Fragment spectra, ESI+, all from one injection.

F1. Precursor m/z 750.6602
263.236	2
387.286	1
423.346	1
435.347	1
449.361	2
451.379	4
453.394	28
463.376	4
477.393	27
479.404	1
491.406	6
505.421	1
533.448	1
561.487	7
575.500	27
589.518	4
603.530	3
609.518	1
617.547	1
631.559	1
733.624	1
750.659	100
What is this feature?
triacylglycerol; TG 43:2; C46H84O6; [M+NH4]+. Observed at 563 s.
Peak assignments: 750.659 precursor; 617.547 C40H73O4+; 589.518 C38H69O4+; 561.487 C36H65O4+; 477.393 C30H53O4+; 453.394 C28H53O4+; 451.379 C28H51O4+; 449.361 C28H49O4+; 263.236 C18H31O+

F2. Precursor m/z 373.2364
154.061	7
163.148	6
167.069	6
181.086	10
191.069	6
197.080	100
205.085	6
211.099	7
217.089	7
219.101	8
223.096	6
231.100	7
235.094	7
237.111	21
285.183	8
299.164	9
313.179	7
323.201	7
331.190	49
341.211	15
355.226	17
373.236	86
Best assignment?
The ion is C23H33O4+. (p = 0.94). Observed at 568 s.
Peak assignments: 373.236 precursor; 355.226 C23H31O3+ (H2O lost); 341.211 C22H29O3+ (CH4O lost); 331.190 C20H27O4+ (C3H6 lost); 323.201 C22H27O2+ (CH6O2 lost); 313.179 C20H25O3+ (C3H8O lost); 299.164 C19H23O3+ (C4H10O lost); 237.111 C13H17O4+; 223.096 C12H15O4+; 219.101 C13H15O3+; 205.085 C12H13O3+; 197.080 C10H13O4+; 181.086 C10H13O3+; 167.069 C9H11O3+; 163.148 C12H19+

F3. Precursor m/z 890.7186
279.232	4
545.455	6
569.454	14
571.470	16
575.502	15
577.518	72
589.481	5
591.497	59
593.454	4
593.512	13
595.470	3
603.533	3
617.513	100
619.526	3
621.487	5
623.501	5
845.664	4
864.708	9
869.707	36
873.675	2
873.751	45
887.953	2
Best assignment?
Tentative composition C57H96NO6+. Observed at 572 s.
Peak assignments: 864.708 C55H94NO6+ (C2H2 lost); 623.501 C41H67O4+; 621.487 C41H65O4+; 617.513 C39H69O5+; 593.512 C37H69O5+; 593.454 C39H61O4+; 591.497 C37H67O5+; 589.481 C37H65O5+; 577.518 C37H69O4+; 575.502 C37H67O4+; 571.470 C37H63O4+; 569.454 C37H61O4+; 545.455 C35H61O4+; 279.232 C18H31O2+

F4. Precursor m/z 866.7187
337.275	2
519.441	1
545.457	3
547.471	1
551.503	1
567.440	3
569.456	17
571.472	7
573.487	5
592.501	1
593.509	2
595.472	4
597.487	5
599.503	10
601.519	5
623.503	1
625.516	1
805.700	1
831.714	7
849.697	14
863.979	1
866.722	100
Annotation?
The ion is C55H96NO6+. Likely class: Glycerolipids. (p = 0.99). Observed at 576 s.
Peak assignments: 866.722 precursor; 849.697 C55H93O6+ (NH3 lost); 831.714 C55H93NO4+•; 623.503 C41H67O4+; 601.519 C39H69O4+; 599.503 C39H67O4+; 597.487 C39H65O4+; 595.472 C39H63O4+; 573.487 C37H65O4+; 571.472 C37H63O4+; 569.456 C37H61O4+; 567.440 C37H59O4+; 551.503 C35H67O4+; 547.471 C35H63O4+; 545.457 C35H61O4+; 519.441 C33H59O4+; 337.275 C21H37O3+

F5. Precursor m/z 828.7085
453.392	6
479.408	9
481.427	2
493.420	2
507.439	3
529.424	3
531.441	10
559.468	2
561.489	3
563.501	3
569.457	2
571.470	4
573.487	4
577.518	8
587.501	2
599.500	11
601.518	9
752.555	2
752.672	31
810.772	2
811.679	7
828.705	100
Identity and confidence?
Lipid: TG 49:5 (C52H90O6, [M+NH4]+). Observed at 578 s.
Peak assignments: 828.705 precursor; 811.679 C52H91O6+ (NH3 lost); 752.672 C50H88O4+•; 601.518 C39H69O4+; 587.501 C38H67O4+; 577.518 C37H69O4+; 573.487 C37H65O4+; 571.470 C37H63O4+; 569.457 C37H61O4+; 563.501 C36H67O4+; 561.489 C36H65O4+; 531.441 C34H59O4+; 529.424 C34H57O4+; 507.439 C32H59O4+; 481.427 C30H57O4+; 479.408 C30H55O4+; 453.392 C28H53O4+

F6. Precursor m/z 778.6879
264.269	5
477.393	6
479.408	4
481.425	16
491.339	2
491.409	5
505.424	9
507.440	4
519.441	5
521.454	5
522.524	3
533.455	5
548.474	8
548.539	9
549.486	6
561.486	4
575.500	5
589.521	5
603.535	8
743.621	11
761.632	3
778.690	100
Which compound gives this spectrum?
The ion is C48H92NO6+. Likely class: Glycerolipids. (p = 1.00). Observed at 583 s.
Peak assignments: 778.690 precursor; 603.535 C39H71O4+; 589.521 C38H69O4+; 561.486 C36H65O4+; 549.486 C35H65O4+; 548.539 C36H70NO2+; 533.455 C34H61O4+; 522.524 C34H68NO2+; 521.454 C33H61O4+; 519.441 C33H59O4+; 507.440 C32H59O4+; 505.424 C32H57O4+; 491.409 C31H55O4+; 481.425 C30H57O4+; 479.408 C30H55O4+; 477.393 C30H53O4+; 264.269 C18H34N+

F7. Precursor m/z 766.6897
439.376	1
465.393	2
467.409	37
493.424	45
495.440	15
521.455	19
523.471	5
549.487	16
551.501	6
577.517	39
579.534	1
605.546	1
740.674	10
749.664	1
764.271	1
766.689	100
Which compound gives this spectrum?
The ion is C47H92NO6+. Likely class: Glycerolipids. (p = 1.00). Observed at 585 s.
Peak assignments: 766.689 precursor; 740.674 C45H90NO6+ (C2H2 lost); 577.517 C37H69O4+; 551.501 C35H67O4+; 549.487 C35H65O4+; 523.471 C33H63O4+; 521.455 C33H61O4+; 495.440 C31H59O4+; 493.424 C31H57O4+; 467.409 C29H55O4+

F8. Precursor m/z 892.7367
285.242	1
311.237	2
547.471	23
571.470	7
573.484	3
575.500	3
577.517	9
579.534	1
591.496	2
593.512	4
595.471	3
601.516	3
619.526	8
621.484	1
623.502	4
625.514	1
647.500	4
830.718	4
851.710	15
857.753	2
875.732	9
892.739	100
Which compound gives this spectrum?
The ion is C57H98NO6+. Likely class: Glycerolipids. (p = 0.98). Observed at 589 s.
Peak assignments: 892.739 precursor; 875.732 C57H97NO5+•; 851.710 C55H95O6+ (C2H3N lost); 830.718 C56H94O4+•; 647.500 C43H67O4+; 623.502 C41H67O4+; 601.516 C39H69O4+; 595.471 C39H63O4+; 593.512 C37H69O5+; 591.496 C37H67O5+; 579.534 C37H71O4+; 577.517 C37H69O4+; 571.470 C37H63O4+; 547.471 C35H63O4+; 311.237 C22H31O+; 285.242 C17H33O3+

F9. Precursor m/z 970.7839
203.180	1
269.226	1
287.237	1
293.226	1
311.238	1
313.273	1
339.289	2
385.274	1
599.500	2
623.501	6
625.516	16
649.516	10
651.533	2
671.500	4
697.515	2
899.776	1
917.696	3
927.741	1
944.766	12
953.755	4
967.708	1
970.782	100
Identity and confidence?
The ion is C63H104NO6+. Likely class: Glycerolipids. (p = 0.99). Observed at 604 s.
Peak assignments: 970.782 precursor; 953.755 C63H101O6+ (NH3 lost); 944.766 C61H102NO6+ (C2H2 lost); 671.500 C45H67O4+; 651.533 C43H71O4+; 649.516 C43H69O4+; 625.516 C41H69O4+; 623.501 C41H67O4+; 339.289 C21H39O3+; 313.273 C19H37O3+; 311.238 C22H31O+; 269.226 C20H29+; 203.180 C15H23+

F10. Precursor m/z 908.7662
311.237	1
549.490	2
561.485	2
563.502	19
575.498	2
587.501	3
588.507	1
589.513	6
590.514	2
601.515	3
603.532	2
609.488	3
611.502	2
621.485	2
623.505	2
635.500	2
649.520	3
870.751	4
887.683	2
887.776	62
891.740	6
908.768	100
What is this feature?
Level 3: TG 55:7 | C58H98O6 | [M+NH4]+. Observed at 607 s.
Peak assignments: 908.768 precursor; 891.740 C58H99O6+ (NH3 lost); 870.751 C55H100NO6+ (C3H2 lost); 649.520 C43H69O4+; 609.488 C40H65O4+; 587.501 C38H67O4+; 563.502 C36H67O4+

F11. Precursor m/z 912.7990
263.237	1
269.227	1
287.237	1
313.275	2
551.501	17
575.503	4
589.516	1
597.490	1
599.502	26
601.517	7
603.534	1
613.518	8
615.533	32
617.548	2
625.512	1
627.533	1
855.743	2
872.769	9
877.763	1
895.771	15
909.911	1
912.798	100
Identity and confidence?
The ion is C58H106NO6+. Likely class: Glycerolipids. (p = 0.99). Observed at 619 s.
Peak assignments: 912.798 precursor; 895.771 C58H103O6+ (NH3 lost); 872.769 C55H102NO6+ (C3H4 lost); 855.743 C55H99O6+ (C3H7N lost); 617.548 C40H73O4+; 615.533 C40H71O4+; 613.518 C40H69O4+; 601.517 C39H69O4+; 599.502 C39H67O4+; 575.503 C37H67O4+; 551.501 C35H67O4+; 313.275 C19H37O3+

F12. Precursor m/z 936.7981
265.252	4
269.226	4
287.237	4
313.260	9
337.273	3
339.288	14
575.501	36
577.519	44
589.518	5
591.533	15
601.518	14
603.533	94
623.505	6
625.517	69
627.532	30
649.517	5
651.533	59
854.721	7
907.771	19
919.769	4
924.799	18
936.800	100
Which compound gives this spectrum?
Level 3: TG 57:7 | C60H102O6 | [M+NH4]+. Observed at 620 s.
Peak assignments: 936.800 precursor; 907.771 C59H103O6+ (CH3N lost); 854.721 C54H96NO6+ (C6H10 lost); 651.533 C43H71O4+; 649.517 C43H69O4+; 627.532 C41H71O4+; 625.517 C41H69O4+; 623.505 C41H67O4+; 603.533 C39H71O4+; 601.518 C39H69O4+; 591.533 C38H71O4+; 589.518 C38H69O4+; 577.519 C37H69O4+; 575.501 C37H67O4+; 339.288 C21H39O3+; 287.237 C20H31O+; 269.226 C20H29+; 265.252 C18H33O+

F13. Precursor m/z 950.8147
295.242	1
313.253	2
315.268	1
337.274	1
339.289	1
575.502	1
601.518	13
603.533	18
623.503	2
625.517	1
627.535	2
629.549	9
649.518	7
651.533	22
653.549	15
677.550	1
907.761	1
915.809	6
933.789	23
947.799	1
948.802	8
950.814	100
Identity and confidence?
The ion is C61H108NO6+. Likely class: Glycerolipids. (p = 1.00). Observed at 622 s.
Peak assignments: 950.814 precursor; 933.789 C61H105O6+ (NH3 lost); 915.809 C61H105NO4+•; 677.550 C45H73O4+; 653.549 C43H73O4+; 651.533 C43H71O4+; 649.518 C43H69O4+; 629.549 C41H73O4+; 627.535 C41H71O4+; 625.517 C41H69O4+; 623.503 C41H67O4+; 603.533 C39H71O4+; 601.518 C39H69O4+; 339.289 C21H39O3+; 337.274 C21H37O3+; 315.268 C22H35O+; 313.253 C22H33O+

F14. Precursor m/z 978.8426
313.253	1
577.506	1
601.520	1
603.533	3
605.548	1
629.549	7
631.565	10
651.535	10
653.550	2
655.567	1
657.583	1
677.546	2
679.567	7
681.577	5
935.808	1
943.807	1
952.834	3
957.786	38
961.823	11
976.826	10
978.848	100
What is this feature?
triacylglycerol; TG 60:7; C63H108O6; [M+NH4]+. Sum composition; the individual chains are not resolved. Observed at 635 s.
Peak assignments: 978.848 precursor; 961.823 C63H109O6+ (NH3 lost); 952.834 C61H110NO6+ (C2H2 lost); 679.567 C45H75O4+; 653.550 C43H73O4+; 651.535 C43H71O4+; 631.565 C41H75O4+; 629.549 C41H73O4+; 603.533 C39H71O4+

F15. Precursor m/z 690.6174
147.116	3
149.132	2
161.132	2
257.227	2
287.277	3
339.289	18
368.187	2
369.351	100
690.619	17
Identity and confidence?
Level 3: CE 20:4 | C47H76O2 | [M+NH4]+. Observed at 636 s.
Peak assignments: 690.619 precursor; 369.351 C27H45+

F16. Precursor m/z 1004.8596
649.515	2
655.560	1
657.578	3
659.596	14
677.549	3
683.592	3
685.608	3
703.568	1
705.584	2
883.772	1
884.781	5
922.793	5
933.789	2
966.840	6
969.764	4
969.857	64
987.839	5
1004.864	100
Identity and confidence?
The ion is C65H114NO6+. Likely class: Glycerolipids. (p = 0.91). Observed at 643 s.
Peak assignments: 1004.864 precursor; 987.839 C65H111O6+ (NH3 lost); 969.857 C65H111NO4+•; 884.781 C60H102NO3+; 677.549 C45H73O4+; 659.596 C43H79O4+

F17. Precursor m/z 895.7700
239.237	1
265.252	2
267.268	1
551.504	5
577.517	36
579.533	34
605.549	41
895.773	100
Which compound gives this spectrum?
Likely formula C56H104O6 ([M+Na]+, ion C56H104NaO6+). Likely class: Glycerolipids. (p = 0.93). Observed at 644 s.

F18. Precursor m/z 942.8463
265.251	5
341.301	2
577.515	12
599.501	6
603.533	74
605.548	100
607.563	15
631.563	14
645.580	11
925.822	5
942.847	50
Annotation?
Tentative composition C60H112NO6+. Observed at 647 s.
Peak assignments: 942.847 precursor; 925.822 C60H109O6+ (NH3 lost); 645.580 C42H77O4+; 631.563 C41H75O4+; 607.563 C39H75O4+; 605.548 C39H73O4+; 603.533 C39H71O4+; 599.501 C39H67O4+; 265.251 C18H33O+

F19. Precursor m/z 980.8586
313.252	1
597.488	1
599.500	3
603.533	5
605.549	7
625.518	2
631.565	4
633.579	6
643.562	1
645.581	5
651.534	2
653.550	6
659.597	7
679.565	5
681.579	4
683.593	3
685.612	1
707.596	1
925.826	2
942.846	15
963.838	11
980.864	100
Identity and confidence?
The ion is C63H114NO6+. Likely class: Glycerolipids. (p = 0.99). Observed at 647 s.
Peak assignments: 980.864 precursor; 963.838 C63H111O6+ (NH3 lost); 942.846 C60H112NO6+ (C3H2 lost); 925.826 C60H109O6+ (C3H5N lost); 707.596 C47H79O4+; 685.612 C45H81O4+; 681.579 C45H77O4+; 679.565 C45H75O4+; 659.597 C43H79O4+; 653.550 C43H73O4+; 651.534 C43H71O4+; 645.581 C42H77O4+; 633.579 C41H77O4+; 631.565 C41H75O4+; 625.518 C41H69O4+; 605.549 C39H73O4+; 603.533 C39H71O4+; 599.500 C39H67O4+; 597.488 C39H65O4+; 313.252 C22H33O+

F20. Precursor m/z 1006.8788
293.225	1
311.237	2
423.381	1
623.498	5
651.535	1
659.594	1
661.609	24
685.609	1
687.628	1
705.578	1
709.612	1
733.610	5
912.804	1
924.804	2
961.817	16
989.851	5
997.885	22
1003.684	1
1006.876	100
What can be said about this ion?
[M+NH4]+ of TG 62:7, C65H112O6 (rule-based lipid annotation). Observed at 655 s.
Peak assignments: 1006.876 precursor; 989.851 C65H113O6+ (NH3 lost); 924.804 C59H106NO6+ (C6H10 lost); 912.804 C58H106NO6+ (C7H10 lost); 733.610 C49H81O4+; 705.578 C47H77O4+; 687.628 C45H83O4+; 659.594 C43H79O4+; 651.535 C43H71O4+; 311.237 C22H31O+

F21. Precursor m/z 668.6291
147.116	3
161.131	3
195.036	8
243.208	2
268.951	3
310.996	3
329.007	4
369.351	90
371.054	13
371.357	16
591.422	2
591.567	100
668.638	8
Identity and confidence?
Fragments are those of a cholesteryl ester. Mass fits CE 18:1, C45H78O2, as [M+NH4]+. Double-bond position and branching are not determined. Observed at 658 s.
Peak assignments: 668.638 precursor; 369.351 C27H45+

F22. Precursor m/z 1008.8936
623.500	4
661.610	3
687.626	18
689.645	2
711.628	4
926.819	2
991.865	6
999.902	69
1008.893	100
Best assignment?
[M+NH4]+ of TG 62:6, C65H114O6 (rule-based lipid annotation). Observed at 665 s.
Peak assignments: 1008.893 precursor; 991.865 C65H115O6+ (NH3 lost); 711.628 C47H83O4+; 687.626 C45H83O4+; 661.610 C43H81O4+

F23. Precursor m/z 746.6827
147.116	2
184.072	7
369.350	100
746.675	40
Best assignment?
[M+NH4]+ of CE 24:4, C51H84O2 (rule-based lipid annotation). Observed at 666 s.
Peak assignments: 746.675 precursor; 369.350 C27H45+

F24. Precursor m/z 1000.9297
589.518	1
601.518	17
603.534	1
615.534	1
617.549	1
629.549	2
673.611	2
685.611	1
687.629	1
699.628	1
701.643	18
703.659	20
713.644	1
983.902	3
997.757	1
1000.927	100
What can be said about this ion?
triacylglycerol; TG 61:3; C64H118O6; [M+NH4]+. Observed at 686 s.
Peak assignments: 1000.927 precursor; 983.902 C64H119O6+ (NH3 lost); 713.644 C47H85O4+; 703.659 C46H87O4+; 701.643 C46H85O4+; 699.628 C46H83O4+; 673.611 C44H81O4+; 629.549 C41H73O4+; 617.549 C40H73O4+; 603.534 C39H71O4+; 601.518 C39H69O4+; 589.518 C38H69O4+

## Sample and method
Organism or sample type: Rattus norvegicus
Preparation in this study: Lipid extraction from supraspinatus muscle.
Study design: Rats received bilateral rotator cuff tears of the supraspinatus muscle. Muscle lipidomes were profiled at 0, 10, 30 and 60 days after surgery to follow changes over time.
Sample metadata: setting: right shoulder; health: rotator cuff tear; time: 10 days after surgery; material: supraspinatus muscle
Title: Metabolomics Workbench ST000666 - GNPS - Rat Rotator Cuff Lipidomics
